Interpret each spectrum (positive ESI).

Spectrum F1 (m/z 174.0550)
**Very strong (above 50% of base peak)** 146.0605 [C9H8NO+ (loss of CO)]	174.0551 [C10H8NO2+ (precursor)]
**Strong (15-50%)** 132.0449 [C8H6NO+ (loss of C2H2O)]
**Medium (4-15%)** 118.0651 [C8H8N+ (loss of C2O2)]
ID: Composition C10H8NO2+; not identified further. Likely class: Indoles and derivatives. (p = 1.00). Eluted at 7.5 min.
Structure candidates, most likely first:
  0.33 (2-oxo-2,3-dihydro-1H-indol-3-yl)acetic acid, O=C(O)CC1C(O)=Nc2ccccc21 as [M+H-H2O]+
  0.04 1,8b-dihydrofuro[2,3-b]indol-2-one, O=C1CC2C(=Nc3ccccc32)O1 as [M+H]+
  0.63 not listed

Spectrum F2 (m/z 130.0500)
**Very strong (above 50% of base peak)** 60.0452 [C2H6NO+ (loss of C3H2O2)]
**Strong (15-50%)** 70.0295 [C3H4NO+ (loss of C2H4O2)]	84.0451 [C4H6NO+ (loss of CH2O2)]	88.0399 [C3H6NO2+ (loss of C2H2O)]	88.9085	88.9533	102.0554 [C4H8NO2+ (loss of CO)]
**Medium (4-15%)** 50.9773	55.9352	70.0658	70.9426	71.0499 [C4H7O+ (loss of CHNO2)]	71.9301	72.0813	78.0005	78.9976	84.0814	85.0291 [C4H5O2+ (loss of CH3NO)]	89.9406	97.0079	107.9506	111.9684	127.0864
ID: Composition C5H8NO3+; not identified further. Possibly formed in the source. (p = 1.00). Eluted at 7.8 min.

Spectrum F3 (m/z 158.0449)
**Very strong (above 50% of base peak)** 60.0452 [C2H6NO+ (loss of C4H2O3)]	102.0554 [C4H8NO2+ (loss of C2O2)]
**Strong (15-50%)** 88.0398 [C3H6NO2+ (loss of C3H2O2)]
**Medium (4-15%)** 59.0499 [C3H7O+ (loss of C3HNO3)]	70.0294 [C3H4NO+ (loss of C3H4O3)]	85.0290 [C4H5O2+ (loss of C2H3NO2)]	106.9925	113.0239 [C5H5O3+ (loss of CH3NO)]
**Weak (below 4%)** 125.0026	130.0502
ID: Composition C6H8NO4+; not identified further. (p = 0.99). Eluted at 7.8 min.

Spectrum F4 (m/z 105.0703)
**Very strong (above 50% of base peak)** 105.0703 [C8H9+ (precursor)]
**Strong (15-50%)** 79.0549 [C6H7+ (loss of C2H2)]	103.0548
**Medium (4-15%)** 53.0394 [C4H5+ (loss of C4H4)]	95.0498
**Weak (below 4%)** 102.8498
ID: Composition C8H9+; not identified further. (p = 1.00). Eluted at 7.9 min.

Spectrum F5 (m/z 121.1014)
**Very strong (above 50% of base peak)** 93.0704 [C7H9+ (loss of C2H4)]	121.1015 [C9H13+ (precursor)]
**Strong (15-50%)** 79.0549 [C6H7+ (loss of C3H6)]	105.0708 [C8H9+ (loss of CH4)]
**Medium (4-15%)** 55.0551 [C4H7+ (loss of C5H6)]	67.0551 [C5H7+ (loss of C4H6)]	72.0349	91.0550 [C7H7+ (loss of C2H6)]	103.0548
ID: Composition C9H13+; not identified further. (p = 1.00). Eluted at 7.9 min.

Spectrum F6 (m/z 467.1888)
**Very strong (above 50% of base peak)** 467.1891 [C21H32NaO10+ (precursor)]
**Strong (15-50%)** 304.1289 [C15H21NaO5+•]	305.1371 [C15H22NaO5+]
**Medium (4-15%)** 90.0846	152.1581	171.8853
ID: Composition C21H32NaO10+; not identified further. (p = 0.92). Eluted at 7.9 min.

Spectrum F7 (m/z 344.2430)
**Very strong (above 50% of base peak)** 85.0290 [C4H5O2+]
**Strong (15-50%)** 60.0816 [C3H10N+]	123.1173 [C9H15+]	344.2437 [C18H34NO5+ (precursor)]
**Medium (4-15%)** 70.0658 [C4H8N+]	81.0706 [C6H9+]	86.0967 [C5H12N+]	147.1170 [C11H15+]	165.1279 [C11H17O+]	267.1599 [C15H23O4+ (loss of C3H11NO)]
ID: Level 3: CAR 11:1;O | C18H33NO5 | [M+H]+. The places of the oxygens and of any double bond are not determined. Eluted at 8.0 min.

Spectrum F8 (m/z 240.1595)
**Very strong (above 50% of base peak)** 76.0400 [C2H6NO2+]	81.0705 [C6H9+]	123.1171 [C9H15+]	147.1169 [C11H15+ (loss of C2H7NO3)]	165.1275 [C11H17O+ (loss of C2H5NO2)]
**Strong (15-50%)** 95.0860 [C7H11+]	105.0703 [C8H9+]	107.0860 [C8H11+]	121.1014 [C9H13+]	137.1327 [C10H17+]	194.1542 [C12H20NO+ (loss of CH2O2)]	240.1594 [C13H22NO3+ (precursor)]
**Medium (4-15%)** 67.0549 [C5H7+]	91.0548 [C7H7+]	93.0704 [C7H9+]	109.0651 [C7H9O+]	119.0857 [C9H11+]	123.0806 [C8H11O+]
**Weak (below 4%)** 55.0550 [C4H7+]	57.0342 [C3H5O+]	69.0705 [C5H9+]	79.0548 [C6H7+]
ID: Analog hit: 3-hydroxydecanoyl glycine | CCCCCCCC(O)CC(=O)NCC(=O)O | [M+H-H2O]+ | delta +12.0000 | +C. Ion formula C13H22NO3+. The scaffold is a hypothesis. Eluted at 8.0 min.

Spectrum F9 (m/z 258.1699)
**Very strong (above 50% of base peak)** 76.0399 [C2H6NO2+]	81.0705 [C6H9+]	123.1170 [C9H15+]	147.1169 [C11H15+]	165.1274 [C11H17O+ (loss of C2H7NO3)]
**Strong (15-50%)** 95.0860 [C7H11+]	105.0702 [C8H9+]	107.0859 [C8H11+]	121.1014 [C9H13+]	240.1590
**Medium (4-15%)** 67.0549 [C5H7+]	83.0861 [C6H11+]	85.0654 [C5H9O+]	91.0547 [C7H7+]	93.0705 [C7H9+]	119.0858 [C9H11+]	137.1328 [C10H17+]	183.1386 [C11H19O2+ (loss of C2H5NO2)]	194.1544 [C12H20NO+ (loss of CH2O2 + H2O)]	258.1690 [C13H24NO4+ (precursor)]
**Weak (below 4%)** 55.0550	57.0343	79.0548	99.0812
ID: Composition C13H24NO4+; not identified further. (p = 0.99). Eluted at 8.0 min.

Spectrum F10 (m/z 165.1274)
**Very strong (above 50% of base peak)** 147.1170 [C11H15+ (loss of H2O)]	165.1275 [C11H17O+ (precursor)]
**Strong (15-50%)** 81.0705 [C6H9+ (loss of C5H8O)]	105.0703 [C8H9+ (loss of C3H8O)]	107.0860 [C8H11+ (loss of C3H6O)]	119.0859 [C9H11+ (loss of C2H6O)]	121.1015 [C9H13+ (loss of C2H4O)]
**Medium (4-15%)** 57.0342 [C3H5O+]	67.0550 [C5H7+ (loss of C6H10O)]	79.0547 [C6H7+ (loss of C5H10O)]	91.0546 [C7H7+ (loss of C4H10O)]	93.0704 [C7H9+ (loss of C4H8O)]	95.0860 [C7H11+ (loss of C4H6O)]	109.0651 [C7H9O+ (loss of C4H8)]	123.0441	123.1165 [C9H15+ (loss of C2H2O)]
**Weak (below 4%)** 57.0706	69.0340 [C4H5O+ (loss of C7H12)]	69.0707 [C5H9+ (loss of C6H8O)]	97.0654 [C6H9O+ (loss of C5H8)]	123.0814 [C8H11O+ (loss of C3H6)]	137.0959 [C9H13O+ (loss of C2H4)]	137.1322 [C10H17+ (loss of CO)]	142.9673	147.0809
ID: Composition C11H17O+; not identified further. (p = 1.00). Eluted at 8.0 min.

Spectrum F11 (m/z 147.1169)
**Very strong (above 50% of base peak)** 105.0703 [C8H9+ (loss of C3H6)]	119.0859 [C9H11+ (loss of C2H4)]	147.1170 [C11H15+ (precursor)]
**Strong (15-50%)** 91.0548 [C7H7+ (loss of C4H8)]
**Medium (4-15%)** 55.0550 [C4H7+ (loss of C7H8)]	84.0448	124.0151	128.9510
**Weak (below 4%)** 62.0422	67.0550	69.0705	77.0391 [C6H5+ (loss of C5H10)]	81.0702 [C6H9+ (loss of C5H6)]	118.9453	130.0505	139.0062
ID: Composition C11H15+; not identified further. (p = 1.00). Eluted at 8.0 min.

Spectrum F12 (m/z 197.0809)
**Very strong (above 50% of base peak)** 197.0809 [C10H13O4+ (precursor)]
**Strong (15-50%)** 151.0755 [C9H11O2+ (loss of CH2O2)]	154.0625 [C8H10O3+•]	169.0860 [C9H13O3+ (loss of CO)]	182.0577 [C9H10O4+•]
**Medium (4-15%)** 123.0809 [C8H11O+ (loss of C2H2O3)]	137.0599 [C8H9O2+ (loss of C2H4O2)]
**Weak (below 4%)** 80.0625	81.0702 [C6H9+]	84.9606	93.0702 [C7H9+]	95.0857 [C7H11+]	98.1072	109.0648 [C7H9O+ (loss of C3H4O3)]	111.0447 [C6H7O2+ (loss of C4H6O2)]	121.0645 [C8H9O+ (loss of C2H4O3)]	121.9577	136.0521 [C8H8O2+•]	164.0466	165.0551 [C9H9O3+ (loss of CH4O)]	171.0699	189.9409
ID: C10H13O4+; most likely C10H12O4 as [M+H]+. No structure assigned. (p = 0.98). Eluted at 8.1 min.
Structure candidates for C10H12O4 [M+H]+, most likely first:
  0.07 2,6-dimethoxy-3,5-dimethylcyclohexa-2,5-diene-1,4-dione, COC1=C(C)C(=O)C(C)=C(OC)C1=O
  0.05 Aurantiogliocladin, COC1=C(OC)C(=O)C(C)=C(C)C1=O
  0.04 4,5-dimethoxy-3,6-dimethylcyclohexa-3,5-diene-1,2-dione, COC1=C(C)C(=O)C(=O)C(C)=C1OC
  0.84 not listed

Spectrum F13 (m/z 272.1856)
**Very strong (above 50% of base peak)** 123.1170 [C9H15+]
**Strong (15-50%)** 81.0705 [C6H9+]	115.0393 [C5H7O3+]
**Medium (4-15%)** 58.0661 [C3H8N+]	84.0815 [C5H10N+]
**Weak (below 4%)** 57.0709
ID: Composition C14H26NO4+; not identified further. (p = 1.00). Eluted at 8.1 min.

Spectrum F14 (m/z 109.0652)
**Very strong (above 50% of base peak)** 67.0550 [C5H7+ (loss of C2H2O)]	81.0705 [C6H9+ (loss of CO)]
**Strong (15-50%)** 79.0549 [C6H7+ (loss of CH2O)]	109.0653 [C7H9O+ (precursor)]
**Medium (4-15%)** 53.0394 [C4H5+ (loss of C3H4O)]	55.0550 [C4H7+ (loss of C3H2O)]	67.9356	107.0861
**Weak (below 4%)** 65.0393	69.0706	94.0417
ID: C7H9O+; most likely C7H8O as [M+H]+. No structure assigned. (p = 0.98). Eluted at 8.3 min.

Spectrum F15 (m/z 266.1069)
**Very strong (above 50% of base peak)** 69.0706 [C5H9+]	121.0511 [C5H5N4+]	180.0340 [C6H6N5S+ (loss of C5H10O)]
**Strong (15-50%)** 152.0569 [C5H6N5O+]	198.0446 [C6H8N5OS+ (loss of C5H8)]	210.0447 [C7H8N5OS+ (loss of C4H8)]	248.0965 [C11H14N5S+ (loss of H2O)]	266.1069 [C11H16N5OS+ (precursor)]
**Medium (4-15%)** 183.0213	189.1138 [C10H13N4+ (loss of CH3NOS)]	192.0339 [C7H6N5S+ (loss of C4H10O)]	251.0838 [C10H13N5OS+•]
ID: C11H16N5OS+; most likely C11H15N5OS as [M+H]+. No structure assigned. (p = 0.94). Eluted at 8.4 min.
Structure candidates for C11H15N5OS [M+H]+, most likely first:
  0.21 CC(C)=CCNc1nc(S(C)=O)nc2nc[nH]c12 (in silico)
  0.79 not listed

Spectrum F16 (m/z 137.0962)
**Very strong (above 50% of base peak)** 67.0550 [C5H7+ (loss of C4H6O)]	137.0963 [C9H13O+ (precursor)]
**Strong (15-50%)** 81.0705 [C6H9+ (loss of C3H4O)]	95.0860 [C7H11+ (loss of C2H2O)]	109.1017 [C8H13+ (loss of CO)]
**Medium (4-15%)** 55.0186 [C3H3O+ (loss of C6H10)]	55.0550 [C4H7+ (loss of C5H6O)]	69.0342 [C4H5O+ (loss of C5H8)]	69.0706 [C5H9+ (loss of C4H4O)]	79.0547 [C6H7+ (loss of C3H6O)]	81.0342 [C5H5O+ (loss of C4H8)]	91.0548 [C7H7+ (loss of C2H6O)]	93.0706 [C7H9+ (loss of C2H4O)]	95.0496 [C6H7O+ (loss of C3H6)]	96.0450	109.0652 [C7H9O+ (loss of C2H4)]	119.0858 [C9H11+ (loss of H2O)]
**Weak (below 4%)** 50.0627	57.0707 [C4H9+ (loss of C5H4O)]	60.9257	74.0041	101.9629
ID: Composition C9H13O+; not identified further. (p = 1.00). Eluted at 8.4 min.

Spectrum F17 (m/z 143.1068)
**Very strong (above 50% of base peak)** 55.0550 [C4H7+ (loss of C4H8O2)]	83.0861 [C6H11+ (loss of C2H4O2)]
**Strong (15-50%)** 69.0705 [C5H9+ (loss of C3H6O2)]	111.0809 [C7H11O+ (loss of CH4O)]	120.0238
**Medium (4-15%)** 55.0186 [C3H3O+ (loss of C5H12O)]	59.0499 [C3H7O+ (loss of C5H8O)]	65.0033	84.9599	97.1016 [C7H13+ (loss of CH2O2)]	102.0131	125.0979	143.1069 [C8H15O2+ (precursor)]
**Weak (below 4%)** 62.9490
ID: Composition C8H15O2+; not identified further. (p = 1.00). Eluted at 8.5 min.

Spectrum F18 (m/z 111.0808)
**Very strong (above 50% of base peak)** 55.0550 [C4H7+ (loss of C3H4O)]	111.0808 [C7H11O+ (precursor)]
**Strong (15-50%)** 69.0705 [C5H9+ (loss of C2H2O)]	93.0704 [C7H9+ (loss of H2O)]
**Medium (4-15%)** 55.0187 [C3H3O+ (loss of C4H8)]	69.9346	83.0496 [C5H7O+ (loss of C2H4)]	83.0860 [C6H11+ (loss of CO)]	88.0050	91.0547	97.0101
**Weak (below 4%)** 53.0394 [C4H5+ (loss of C3H6O)]	67.0551 [C5H7+ (loss of C2H4O)]	69.0341 [C4H5O+ (loss of C3H6)]	70.9422	81.0700 [C6H9+ (loss of CH2O)]	104.9234
ID: Composition C7H11O+; not identified further. (p = 1.00). Eluted at 8.5 min.
Structure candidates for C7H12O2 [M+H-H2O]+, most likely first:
  0.13 2-heptenoic acid, CCCCC=CC(=O)O
  0.06 5-propyloxolan-2-one, CCCC1CCC(=O)O1
  0.81 not listed

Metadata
Sample origin: Caenorhabditis elegans
Instrument: Q Exactive HF
Genotype: glo-1 null mutant
Material: worm body (endo-metabolome)
Method: MS2 acquisition: top5
Dataset: Modular metabolite assembly in C. elegans depends on carboxylesterases and formation of lysosome-related organelles
Accession: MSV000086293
